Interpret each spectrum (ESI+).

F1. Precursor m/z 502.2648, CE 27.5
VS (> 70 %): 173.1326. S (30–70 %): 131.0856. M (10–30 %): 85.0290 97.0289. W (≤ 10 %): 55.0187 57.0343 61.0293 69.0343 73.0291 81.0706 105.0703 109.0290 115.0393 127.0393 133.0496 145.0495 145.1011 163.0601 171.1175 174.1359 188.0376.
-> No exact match. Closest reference: Rosarin, OCC1OC(OCC2OC(OCC=Cc3ccccc3)C(O)C(O)C2O)C(O)C1O ([M+NH4]+ 446.2021), shifted by +56.0626 (+C4H8). 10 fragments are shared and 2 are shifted. That gives C24H36O10 ([M+NH4]+). The link is tentative.
Assigned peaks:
- m/z 173.1326 C13H17+
- m/z 171.1175 C13H15+
- m/z 163.0601 C6H11O5+
- m/z 145.0495 C6H9O4+
- m/z 133.0496 C5H9O4+
- m/z 127.0393 C6H7O3+
- m/z 97.0289 C5H5O2+
- m/z 85.0290 C4H5O2+
- m/z 73.0291 C3H5O2+
- m/z 69.0343 C4H5O+
- m/z 61.0293 C2H5O2+
- m/z 57.0343 C3H5O+
- m/z 55.0187 C3H3O+

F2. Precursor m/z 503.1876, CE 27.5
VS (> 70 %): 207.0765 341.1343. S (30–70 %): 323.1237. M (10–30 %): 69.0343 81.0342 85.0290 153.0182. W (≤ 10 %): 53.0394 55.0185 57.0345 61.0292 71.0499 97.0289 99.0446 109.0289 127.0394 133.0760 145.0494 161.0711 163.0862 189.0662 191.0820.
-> Likely formula C21H30N2O12 ([M+H]+, ion C21H31N2O12+).
Assigned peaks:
- m/z 341.1343 C15H21N2O7+
- m/z 323.1237 C15H19N2O6+
- m/z 207.0765 C10H11N2O3+
- m/z 191.0820 C10H11N2O2+
- m/z 189.0662 C10H9N2O2+
- m/z 163.0862 C9H11N2O+
- m/z 161.0711 C9H9N2O+
- m/z 153.0182 C7H5O4+
- m/z 127.0394 C6H7O3+
- m/z 99.0446 C5H7O2+
- m/z 97.0289 C5H5O2+
- m/z 85.0290 C4H5O2+
- m/z 81.0342 C5H5O+
- m/z 71.0499 C4H7O+
- m/z 69.0343 C4H5O+

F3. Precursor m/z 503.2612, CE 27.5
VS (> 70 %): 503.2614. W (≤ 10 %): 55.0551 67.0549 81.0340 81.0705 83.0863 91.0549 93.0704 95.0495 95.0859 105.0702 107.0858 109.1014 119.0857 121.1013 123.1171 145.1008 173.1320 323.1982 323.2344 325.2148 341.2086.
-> The ion is C26H40NaO8+. Class: Prenol lipids.
Assigned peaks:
- m/z 503.2614 C26H40NaO8+ (precursor)
- m/z 341.2086 C20H30NaO3+
- m/z 325.2148 C20H30NaO2+
- m/z 323.2344 C21H32NaO+
- m/z 323.1982 C20H28NaO2+
- m/z 173.1320 C13H17+
- m/z 145.1008 C11H13+
- m/z 123.1171 C9H15+
- m/z 121.1013 C9H13+
- m/z 119.0857 C9H11+
- m/z 109.1014 C8H13+
- m/z 107.0858 C8H11+
- m/z 105.0702 C8H9+
- m/z 95.0859 C7H11+
- m/z 95.0495 C6H7O+
- m/z 93.0704 C7H9+
- m/z 91.0549 C7H7+
- m/z 83.0863 C6H11+
- m/z 81.0705 C6H9+
- m/z 81.0340 C5H5O+
- m/z 67.0549 C5H7+
- m/z 55.0551 C4H7+

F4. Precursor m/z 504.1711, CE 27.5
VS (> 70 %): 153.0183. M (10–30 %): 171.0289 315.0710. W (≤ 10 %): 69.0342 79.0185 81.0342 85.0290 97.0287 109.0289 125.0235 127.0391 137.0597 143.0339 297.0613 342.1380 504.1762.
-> Likely formula C21H26O13 ([M+NH4]+, ion C21H30NO13+).
Assigned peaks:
- m/z 504.1762 C21H30NO13+ (precursor)
- m/z 315.0710 C13H15O9+
- m/z 297.0613 C13H13O8+
- m/z 171.0289 C7H7O5+
- m/z 153.0183 C7H5O4+
- m/z 143.0339 C6H7O4+
- m/z 127.0391 C6H7O3+
- m/z 109.0289 C6H5O2+
- m/z 97.0287 C5H5O2+
- m/z 85.0290 C4H5O2+
- m/z 81.0342 C5H5O+
- m/z 69.0342 C4H5O+

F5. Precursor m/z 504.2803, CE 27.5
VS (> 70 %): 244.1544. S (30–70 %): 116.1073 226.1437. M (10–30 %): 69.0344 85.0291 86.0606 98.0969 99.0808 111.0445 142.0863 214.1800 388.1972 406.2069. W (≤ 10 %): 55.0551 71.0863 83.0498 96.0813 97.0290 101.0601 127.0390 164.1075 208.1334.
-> Ion formula probably C24H42NO10+.
Assigned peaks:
- m/z 406.2069 C18H32NO9+
- m/z 388.1972 C18H30NO8+
- m/z 244.1544 C12H22NO4+
- m/z 226.1437 C12H20NO3+
- m/z 214.1800 C12H24NO2+
- m/z 208.1334 C12H18NO2+
- m/z 164.1075 C10H14NO+
- m/z 142.0863 C7H12NO2+
- m/z 127.0390 C6H7O3+
- m/z 116.1073 C6H14NO+
- m/z 111.0445 C6H7O2+
- m/z 101.0601 C5H9O2+
- m/z 99.0808 C6H11O+
- m/z 98.0969 C6H12N+
- m/z 97.0290 C5H5O2+
- m/z 96.0813 C6H10N+
- m/z 86.0606 C4H8NO+
- m/z 85.0291 C4H5O2+
- m/z 83.0498 C5H7O+
- m/z 71.0863 C5H11+
- m/z 69.0344 C4H5O+
- m/z 55.0551 C4H7+

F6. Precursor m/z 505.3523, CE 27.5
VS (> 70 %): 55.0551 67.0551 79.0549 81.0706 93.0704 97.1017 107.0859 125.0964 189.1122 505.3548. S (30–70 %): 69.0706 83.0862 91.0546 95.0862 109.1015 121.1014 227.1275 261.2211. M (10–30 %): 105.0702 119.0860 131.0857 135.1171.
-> The ion is C30H49O6+.
Assigned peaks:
- m/z 505.3548 C30H49O6+ (precursor)
- m/z 261.2211 C18H29O+
- m/z 227.1275 C12H19O4+
- m/z 189.1122 C9H17O4+
- m/z 135.1171 C10H15+
- m/z 131.0857 C10H11+
- m/z 125.0964 C8H13O+
- m/z 121.1014 C9H13+
- m/z 119.0860 C9H11+
- m/z 109.1015 C8H13+
- m/z 107.0859 C8H11+
- m/z 105.0702 C8H9+
- m/z 97.1017 C7H13+
- m/z 95.0862 C7H11+
- m/z 93.0704 C7H9+
- m/z 91.0546 C7H7+
- m/z 83.0862 C6H11+
- m/z 81.0706 C6H9+
- m/z 79.0549 C6H7+
- m/z 69.0706 C5H9+
- m/z 67.0551 C5H7+
- m/z 55.0551 C4H7+

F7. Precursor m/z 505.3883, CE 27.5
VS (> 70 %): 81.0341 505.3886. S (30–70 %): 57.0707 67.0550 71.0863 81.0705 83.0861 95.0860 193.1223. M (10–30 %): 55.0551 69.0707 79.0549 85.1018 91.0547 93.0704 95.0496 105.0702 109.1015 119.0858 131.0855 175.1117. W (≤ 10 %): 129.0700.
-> The ion is C31H53O5+.
Assigned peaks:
- m/z 505.3886 C31H53O5+ (precursor)
- m/z 193.1223 C12H17O2+
- m/z 175.1117 C12H15O+
- m/z 131.0855 C10H11+
- m/z 129.0700 C10H9+
- m/z 119.0858 C9H11+
- m/z 109.1015 C8H13+
- m/z 105.0702 C8H9+
- m/z 95.0860 C7H11+
- m/z 95.0496 C6H7O+
- m/z 93.0704 C7H9+
- m/z 91.0547 C7H7+
- m/z 85.1018 C6H13+
- m/z 83.0861 C6H11+
- m/z 81.0705 C6H9+
- m/z 81.0341 C5H5O+
- m/z 79.0549 C6H7+
- m/z 71.0863 C5H11+
- m/z 69.0707 C5H9+
- m/z 67.0550 C5H7+
- m/z 57.0707 C4H9+
- m/z 55.0551 C4H7+

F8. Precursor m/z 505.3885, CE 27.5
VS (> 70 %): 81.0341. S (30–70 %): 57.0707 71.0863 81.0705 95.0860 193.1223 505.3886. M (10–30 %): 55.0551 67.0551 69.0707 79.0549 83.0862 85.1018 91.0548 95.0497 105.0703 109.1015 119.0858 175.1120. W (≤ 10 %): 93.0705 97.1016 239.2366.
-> The ion is C31H53O5+.
Assigned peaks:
- m/z 505.3886 C31H53O5+ (precursor)
- m/z 239.2366 C16H31O+
- m/z 193.1223 C12H17O2+
- m/z 175.1120 C12H15O+
- m/z 119.0858 C9H11+
- m/z 109.1015 C8H13+
- m/z 105.0703 C8H9+
- m/z 97.1016 C7H13+
- m/z 95.0860 C7H11+
- m/z 95.0497 C6H7O+
- m/z 93.0705 C7H9+
- m/z 91.0548 C7H7+
- m/z 85.1018 C6H13+
- m/z 83.0862 C6H11+
- m/z 81.0705 C6H9+
- m/z 81.0341 C5H5O+
- m/z 79.0549 C6H7+
- m/z 71.0863 C5H11+
- m/z 69.0707 C5H9+
- m/z 67.0551 C5H7+
- m/z 57.0707 C4H9+
- m/z 55.0551 C4H7+

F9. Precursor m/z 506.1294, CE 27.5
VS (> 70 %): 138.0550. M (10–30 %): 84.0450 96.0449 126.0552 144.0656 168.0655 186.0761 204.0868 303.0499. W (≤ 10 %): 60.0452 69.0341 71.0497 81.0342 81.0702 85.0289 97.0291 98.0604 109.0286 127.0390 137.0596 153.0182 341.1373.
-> The ion is C23H24NO12+. Class: Flavonoids.
Assigned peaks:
- m/z 303.0499 C15H11O7+
- m/z 204.0868 C8H14NO5+
- m/z 186.0761 C8H12NO4+
- m/z 168.0655 C8H10NO3+
- m/z 144.0656 C6H10NO3+
- m/z 138.0550 C7H8NO2+
- m/z 137.0596 C8H9O2+
- m/z 126.0552 C6H8NO2+
- m/z 109.0286 C6H5O2+
- m/z 98.0604 C5H8NO+
- m/z 97.0291 C5H5O2+
- m/z 96.0449 C5H6NO+
- m/z 84.0450 C4H6NO+
- m/z 81.0342 C5H5O+
- m/z 69.0341 C4H5O+

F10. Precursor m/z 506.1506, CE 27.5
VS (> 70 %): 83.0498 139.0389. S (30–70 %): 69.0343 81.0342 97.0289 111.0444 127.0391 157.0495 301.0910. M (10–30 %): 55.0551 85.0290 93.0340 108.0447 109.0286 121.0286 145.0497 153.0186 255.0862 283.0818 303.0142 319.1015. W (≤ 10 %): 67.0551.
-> Likely formula C20H24O14 ([M+NH4]+, ion C20H28NO14+).
Assigned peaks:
- m/z 283.0818 C13H15O7+
- m/z 255.0862 C12H15O6+
- m/z 157.0495 C7H9O4+
- m/z 153.0186 C7H5O4+
- m/z 145.0497 C6H9O4+
- m/z 139.0389 C7H7O3+
- m/z 127.0391 C6H7O3+
- m/z 121.0286 C7H5O2+
- m/z 111.0444 C6H7O2+
- m/z 109.0286 C6H5O2+
- m/z 97.0289 C5H5O2+
- m/z 93.0340 C6H5O+
- m/z 85.0290 C4H5O2+
- m/z 83.0498 C5H7O+
- m/z 81.0342 C5H5O+
- m/z 69.0343 C4H5O+
- m/z 67.0551 C5H7+
- m/z 55.0551 C4H7+

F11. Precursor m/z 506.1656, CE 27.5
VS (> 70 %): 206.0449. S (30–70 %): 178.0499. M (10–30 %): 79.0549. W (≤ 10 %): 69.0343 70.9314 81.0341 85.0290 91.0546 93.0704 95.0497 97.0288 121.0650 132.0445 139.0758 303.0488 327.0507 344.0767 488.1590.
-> Ion formula probably C24H28NO11+.
Assigned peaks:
- m/z 344.0767 C17H14NO7+
- m/z 327.0507 C17H11O7+
- m/z 206.0449 C10H8NO4+
- m/z 178.0499 C9H8NO3+
- m/z 139.0758 C8H11O2+
- m/z 132.0445 C8H6NO+
- m/z 93.0704 C7H9+
- m/z 91.0546 C7H7+
- m/z 79.0549 C6H7+

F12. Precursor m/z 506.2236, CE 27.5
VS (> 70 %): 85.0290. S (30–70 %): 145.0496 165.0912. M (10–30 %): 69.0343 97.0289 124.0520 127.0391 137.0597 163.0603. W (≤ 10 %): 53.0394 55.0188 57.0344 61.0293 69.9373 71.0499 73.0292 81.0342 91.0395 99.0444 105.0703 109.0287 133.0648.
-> Likely formula C22H32O12 ([M+NH4]+, ion C22H36NO12+).
Ranked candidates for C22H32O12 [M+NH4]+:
- Eugenol gentiobioside, C=CCc1ccc(OC2OC(COC3OC(CO)C(O)C(O)C3O)C(O)C(O)C2O)c(OC)c1: 48%
- not listed: 52%
Assigned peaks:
- m/z 165.0912 C10H13O2+
- m/z 163.0603 C6H11O5+
- m/z 145.0496 C6H9O4+
- m/z 137.0597 C8H9O2+
- m/z 133.0648 C9H9O+
- m/z 127.0391 C6H7O3+
- m/z 124.0520 C7H8O2+•
- m/z 109.0287 C6H5O2+
- m/z 105.0703 C8H9+
- m/z 97.0289 C5H5O2+
- m/z 91.0395 C3H7O3+
- m/z 85.0290 C4H5O2+
- m/z 81.0342 C5H5O+
- m/z 69.0343 C4H5O+
- m/z 61.0293 C2H5O2+
- m/z 57.0344 C3H5O+

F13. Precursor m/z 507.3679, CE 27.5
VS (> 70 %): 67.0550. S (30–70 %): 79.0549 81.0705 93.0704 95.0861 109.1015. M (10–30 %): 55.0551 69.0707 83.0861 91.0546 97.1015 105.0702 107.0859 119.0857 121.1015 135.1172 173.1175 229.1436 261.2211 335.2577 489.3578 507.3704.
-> The ion is C30H51O6+.
Assigned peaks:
- m/z 507.3704 C30H51O6+ (precursor)
- m/z 489.3578 C30H49O5+
- m/z 335.2577 C21H35O3+
- m/z 261.2211 C18H29O+
- m/z 229.1436 C12H21O4+
- m/z 173.1175 C9H17O3+
- m/z 135.1172 C10H15+
- m/z 121.1015 C9H13+
- m/z 119.0857 C9H11+
- m/z 109.1015 C8H13+
- m/z 107.0859 C8H11+
- m/z 105.0702 C8H9+
- m/z 97.1015 C7H13+
- m/z 95.0861 C7H11+
- m/z 93.0704 C7H9+
- m/z 91.0546 C7H7+
- m/z 83.0861 C6H11+
- m/z 81.0705 C6H9+
- m/z 79.0549 C6H7+
- m/z 69.0707 C5H9+
- m/z 67.0550 C5H7+
- m/z 55.0551 C4H7+

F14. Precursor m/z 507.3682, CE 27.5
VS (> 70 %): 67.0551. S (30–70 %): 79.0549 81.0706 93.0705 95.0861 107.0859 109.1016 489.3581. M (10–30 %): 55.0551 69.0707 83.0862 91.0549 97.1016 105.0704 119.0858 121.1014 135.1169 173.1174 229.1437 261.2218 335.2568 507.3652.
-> The ion is C30H51O6+.
Assigned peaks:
- m/z 507.3652 C30H51O6+ (precursor)
- m/z 489.3581 C30H49O5+
- m/z 261.2218 C18H29O+
- m/z 229.1437 C12H21O4+
- m/z 173.1174 C9H17O3+
- m/z 135.1169 C10H15+
- m/z 121.1014 C9H13+
- m/z 119.0858 C9H11+
- m/z 109.1016 C8H13+
- m/z 107.0859 C8H11+
- m/z 105.0704 C8H9+
- m/z 97.1016 C7H13+
- m/z 95.0861 C7H11+
- m/z 93.0705 C7H9+
- m/z 91.0549 C7H7+
- m/z 83.0862 C6H11+
- m/z 81.0706 C6H9+
- m/z 79.0549 C6H7+
- m/z 69.0707 C5H9+
- m/z 67.0551 C5H7+
- m/z 55.0551 C4H7+

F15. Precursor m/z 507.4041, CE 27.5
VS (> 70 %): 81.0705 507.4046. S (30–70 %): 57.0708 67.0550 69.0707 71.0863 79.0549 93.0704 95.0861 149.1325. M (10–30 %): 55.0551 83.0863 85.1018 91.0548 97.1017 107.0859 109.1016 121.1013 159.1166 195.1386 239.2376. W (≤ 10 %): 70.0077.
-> Ion formula probably C31H55O5+.
Assigned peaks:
- m/z 507.4046 C31H55O5+ (precursor)
- m/z 239.2376 C16H31O+
- m/z 195.1386 C12H19O2+
- m/z 159.1166 C12H15+
- m/z 149.1325 C11H17+
- m/z 121.1013 C9H13+
- m/z 109.1016 C8H13+
- m/z 107.0859 C8H11+
- m/z 97.1017 C7H13+
- m/z 95.0861 C7H11+
- m/z 93.0704 C7H9+
- m/z 91.0548 C7H7+
- m/z 85.1018 C6H13+
- m/z 83.0863 C6H11+
- m/z 81.0705 C6H9+
- m/z 79.0549 C6H7+
- m/z 71.0863 C5H11+
- m/z 69.0707 C5H9+
- m/z 67.0550 C5H7+
- m/z 57.0708 C4H9+
- m/z 55.0551 C4H7+

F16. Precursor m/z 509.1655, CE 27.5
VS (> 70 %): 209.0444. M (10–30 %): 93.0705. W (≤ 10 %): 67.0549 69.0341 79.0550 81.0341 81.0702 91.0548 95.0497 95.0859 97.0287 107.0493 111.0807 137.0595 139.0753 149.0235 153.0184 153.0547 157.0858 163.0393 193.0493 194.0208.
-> The ion is C24H29O12+. Class: Coumarins and derivatives.
Assigned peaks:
- m/z 209.0444 C10H9O5+
- m/z 163.0393 C9H7O3+
- m/z 149.0235 C8H5O3+
- m/z 139.0753 C8H11O2+
- m/z 95.0497 C6H7O+
- m/z 93.0705 C7H9+
- m/z 91.0548 C7H7+
- m/z 79.0550 C6H7+

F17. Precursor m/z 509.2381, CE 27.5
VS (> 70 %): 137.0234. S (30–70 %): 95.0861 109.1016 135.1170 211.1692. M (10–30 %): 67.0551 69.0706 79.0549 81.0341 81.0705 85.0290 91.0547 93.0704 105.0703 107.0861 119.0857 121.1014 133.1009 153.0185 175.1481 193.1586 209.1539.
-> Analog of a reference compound (CC1=CC(=O)CC(C)(C)C1CCC(C)OC1OC(COC(=O)c2cc(O)c(O)c(O)c2)C(O)C(O)C1O); mass difference -15.9949, -O. 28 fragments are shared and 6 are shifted. That gives C26H36O10 ([M+H]+). Suggests one oxygen fewer (a deoxy form). The scaffold is a hypothesis.
Assigned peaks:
- m/z 193.1586 C13H21O+
- m/z 175.1481 C13H19+
- m/z 153.0185 C7H5O4+
- m/z 137.0234 C7H5O3+
- m/z 135.1170 C10H15+
- m/z 133.1009 C10H13+
- m/z 121.1014 C9H13+
- m/z 119.0857 C9H11+
- m/z 109.1016 C8H13+
- m/z 107.0861 C8H11+
- m/z 105.0703 C8H9+
- m/z 95.0861 C7H11+
- m/z 93.0704 C7H9+
- m/z 91.0547 C7H7+
- m/z 85.0290 C4H5O2+
- m/z 81.0705 C6H9+
- m/z 81.0341 C5H5O+
- m/z 79.0549 C6H7+
- m/z 69.0706 C5H9+
- m/z 67.0551 C5H7+

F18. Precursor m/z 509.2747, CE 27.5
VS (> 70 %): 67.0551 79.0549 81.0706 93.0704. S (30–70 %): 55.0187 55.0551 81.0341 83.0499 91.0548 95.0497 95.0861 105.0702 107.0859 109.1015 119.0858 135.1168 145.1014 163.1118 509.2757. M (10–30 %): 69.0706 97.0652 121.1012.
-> The ion is C27H41O9+.
Assigned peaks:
- m/z 509.2757 C27H41O9+ (precursor)
- m/z 163.1118 C11H15O+
- m/z 145.1014 C11H13+
- m/z 135.1168 C10H15+
- m/z 121.1012 C9H13+
- m/z 119.0858 C9H11+
- m/z 109.1015 C8H13+
- m/z 107.0859 C8H11+
- m/z 105.0702 C8H9+
- m/z 97.0652 C6H9O+
- m/z 95.0861 C7H11+
- m/z 95.0497 C6H7O+
- m/z 93.0704 C7H9+
- m/z 91.0548 C7H7+
- m/z 83.0499 C5H7O+
- m/z 81.0706 C6H9+
- m/z 81.0341 C5H5O+
- m/z 79.0549 C6H7+
- m/z 69.0706 C5H9+
- m/z 67.0551 C5H7+
- m/z 55.0551 C4H7+
- m/z 55.0187 C3H3O+

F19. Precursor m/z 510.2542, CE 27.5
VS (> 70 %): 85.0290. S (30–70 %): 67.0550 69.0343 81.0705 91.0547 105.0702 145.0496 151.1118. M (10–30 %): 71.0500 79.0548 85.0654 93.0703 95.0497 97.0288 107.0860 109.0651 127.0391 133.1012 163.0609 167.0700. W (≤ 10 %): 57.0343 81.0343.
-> Likely formula C22H36O12 ([M+NH4]+, ion C22H40NO12+).
Assigned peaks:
- m/z 167.0700 C9H11O3+
- m/z 163.0609 C6H11O5+
- m/z 151.1118 C10H15O+
- m/z 145.0496 C6H9O4+
- m/z 133.1012 C10H13+
- m/z 127.0391 C6H7O3+
- m/z 109.0651 C7H9O+
- m/z 107.0860 C8H11+
- m/z 105.0702 C8H9+
- m/z 97.0288 C5H5O2+
- m/z 95.0497 C6H7O+
- m/z 93.0703 C7H9+
- m/z 91.0547 C7H7+
- m/z 85.0654 C5H9O+
- m/z 85.0290 C4H5O2+
- m/z 81.0705 C6H9+
- m/z 81.0343 C5H5O+
- m/z 79.0548 C6H7+
- m/z 71.0500 C4H7O+
- m/z 69.0343 C4H5O+
- m/z 67.0550 C5H7+
- m/z 57.0343 C3H5O+

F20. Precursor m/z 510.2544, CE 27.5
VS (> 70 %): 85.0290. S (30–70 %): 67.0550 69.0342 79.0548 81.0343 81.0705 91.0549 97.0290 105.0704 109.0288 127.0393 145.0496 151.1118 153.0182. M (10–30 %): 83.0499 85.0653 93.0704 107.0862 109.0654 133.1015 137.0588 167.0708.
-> Likely formula C22H36O12 ([M+NH4]+, ion C22H40NO12+).
Assigned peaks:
- m/z 167.0708 C9H11O3+
- m/z 153.0182 C7H5O4+
- m/z 151.1118 C10H15O+
- m/z 145.0496 C6H9O4+
- m/z 133.1015 C10H13+
- m/z 127.0393 C6H7O3+
- m/z 109.0654 C7H9O+
- m/z 109.0288 C6H5O2+
- m/z 107.0862 C8H11+
- m/z 105.0704 C8H9+
- m/z 97.0290 C5H5O2+
- m/z 93.0704 C7H9+
- m/z 91.0549 C7H7+
- m/z 85.0653 C5H9O+
- m/z 85.0290 C4H5O2+
- m/z 83.0499 C5H7O+
- m/z 81.0705 C6H9+
- m/z 81.0343 C5H5O+
- m/z 79.0548 C6H7+
- m/z 69.0342 C4H5O+
- m/z 67.0550 C5H7+

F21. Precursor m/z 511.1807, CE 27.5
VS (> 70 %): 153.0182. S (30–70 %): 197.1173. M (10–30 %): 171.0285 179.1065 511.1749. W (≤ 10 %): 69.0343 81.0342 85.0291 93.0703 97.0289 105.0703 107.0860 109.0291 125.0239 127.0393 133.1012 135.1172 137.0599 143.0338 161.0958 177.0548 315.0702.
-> Likely formula C24H30O12 ([M+H]+, ion C24H31O12+).
Assigned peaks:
- m/z 197.1173 C11H17O3+
- m/z 179.1065 C11H15O2+
- m/z 171.0285 C7H7O5+
- m/z 161.0958 C11H13O+
- m/z 153.0182 C7H5O4+
- m/z 143.0338 C6H7O4+
- m/z 135.1172 C10H15+
- m/z 133.1012 C10H13+
- m/z 127.0393 C6H7O3+
- m/z 125.0239 C6H5O3+
- m/z 109.0291 C6H5O2+
- m/z 107.0860 C8H11+
- m/z 97.0289 C5H5O2+
- m/z 93.0703 C7H9+
- m/z 85.0291 C4H5O2+
- m/z 81.0342 C5H5O+
- m/z 69.0343 C4H5O+

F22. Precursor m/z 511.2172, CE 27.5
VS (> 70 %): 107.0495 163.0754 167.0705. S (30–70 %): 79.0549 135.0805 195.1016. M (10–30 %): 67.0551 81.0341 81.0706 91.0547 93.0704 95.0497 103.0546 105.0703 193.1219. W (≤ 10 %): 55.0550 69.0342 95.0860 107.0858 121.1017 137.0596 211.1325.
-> The ion is C25H35O11+.
Assigned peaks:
- m/z 211.1325 C12H19O3+
- m/z 195.1016 C11H15O3+
- m/z 193.1219 C12H17O2+
- m/z 167.0705 C9H11O3+
- m/z 163.0754 C10H11O2+
- m/z 137.0596 C8H9O2+
- m/z 135.0805 C9H11O+
- m/z 121.1017 C9H13+
- m/z 107.0858 C8H11+
- m/z 107.0495 C7H7O+
- m/z 105.0703 C8H9+
- m/z 103.0546 C8H7+
- m/z 95.0860 C7H11+
- m/z 95.0497 C6H7O+
- m/z 93.0704 C7H9+
- m/z 91.0547 C7H7+
- m/z 81.0706 C6H9+
- m/z 81.0341 C5H5O+
- m/z 79.0549 C6H7+
- m/z 69.0342 C4H5O+
- m/z 67.0551 C5H7+
- m/z 55.0550 C4H7+

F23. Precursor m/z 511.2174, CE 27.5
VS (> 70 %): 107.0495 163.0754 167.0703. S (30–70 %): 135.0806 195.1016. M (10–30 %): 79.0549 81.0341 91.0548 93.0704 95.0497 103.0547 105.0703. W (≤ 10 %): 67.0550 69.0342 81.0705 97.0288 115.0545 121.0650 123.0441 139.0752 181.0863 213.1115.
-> The ion is C25H35O11+.
Assigned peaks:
- m/z 213.1115 C11H17O4+
- m/z 195.1016 C11H15O3+
- m/z 181.0863 C10H13O3+
- m/z 167.0703 C9H11O3+
- m/z 163.0754 C10H11O2+
- m/z 139.0752 C8H11O2+
- m/z 135.0806 C9H11O+
- m/z 123.0441 C7H7O2+
- m/z 121.0650 C8H9O+
- m/z 115.0545 C9H7+
- m/z 107.0495 C7H7O+
- m/z 105.0703 C8H9+
- m/z 103.0547 C8H7+
- m/z 97.0288 C5H5O2+
- m/z 95.0497 C6H7O+
- m/z 93.0704 C7H9+
- m/z 91.0548 C7H7+
- m/z 81.0705 C6H9+
- m/z 81.0341 C5H5O+
- m/z 79.0549 C6H7+
- m/z 69.0342 C4H5O+
- m/z 67.0550 C5H7+

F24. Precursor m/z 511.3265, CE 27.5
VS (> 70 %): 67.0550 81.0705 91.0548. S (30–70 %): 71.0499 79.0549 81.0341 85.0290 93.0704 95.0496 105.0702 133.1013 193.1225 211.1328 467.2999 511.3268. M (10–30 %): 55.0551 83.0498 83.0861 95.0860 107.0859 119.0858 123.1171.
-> The ion is C28H47O8+.
Assigned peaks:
- m/z 511.3268 C28H47O8+ (precursor)
- m/z 467.2999 C26H43O7+
- m/z 211.1328 C12H19O3+
- m/z 193.1225 C12H17O2+
- m/z 133.1013 C10H13+
- m/z 123.1171 C9H15+
- m/z 119.0858 C9H11+
- m/z 107.0859 C8H11+
- m/z 105.0702 C8H9+
- m/z 95.0860 C7H11+
- m/z 95.0496 C6H7O+
- m/z 93.0704 C7H9+
- m/z 91.0548 C7H7+
- m/z 85.0290 C4H5O2+
- m/z 83.0861 C6H11+
- m/z 83.0498 C5H7O+
- m/z 81.0705 C6H9+
- m/z 81.0341 C5H5O+
- m/z 79.0549 C6H7+
- m/z 71.0499 C4H7O+
- m/z 67.0550 C5H7+
- m/z 55.0551 C4H7+

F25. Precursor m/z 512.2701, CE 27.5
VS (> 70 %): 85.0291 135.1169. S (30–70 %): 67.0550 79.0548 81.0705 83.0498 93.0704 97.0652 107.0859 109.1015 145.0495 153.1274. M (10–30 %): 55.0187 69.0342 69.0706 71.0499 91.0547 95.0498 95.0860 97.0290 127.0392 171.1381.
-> Likely formula C22H38O12 ([M+NH4]+, ion C22H42NO12+).
Assigned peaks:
- m/z 171.1381 C10H19O2+
- m/z 153.1274 C10H17O+
- m/z 145.0495 C6H9O4+
- m/z 135.1169 C10H15+
- m/z 127.0392 C6H7O3+
- m/z 109.1015 C8H13+
- m/z 107.0859 C8H11+
- m/z 97.0652 C6H9O+
- m/z 97.0290 C5H5O2+
- m/z 95.0860 C7H11+
- m/z 95.0498 C6H7O+
- m/z 93.0704 C7H9+
- m/z 91.0547 C7H7+
- m/z 85.0291 C4H5O2+
- m/z 83.0498 C5H7O+
- m/z 81.0705 C6H9+
- m/z 79.0548 C6H7+
- m/z 71.0499 C4H7O+
- m/z 69.0706 C5H9+
- m/z 69.0342 C4H5O+
- m/z 67.0550 C5H7+
- m/z 55.0187 C3H3O+

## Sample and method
Source given for the study: Triadica sebifera
Instrument: Q Exactive
Data set: Reference metabolome of Triadica sebifera, several tissues, redundant spectra removed
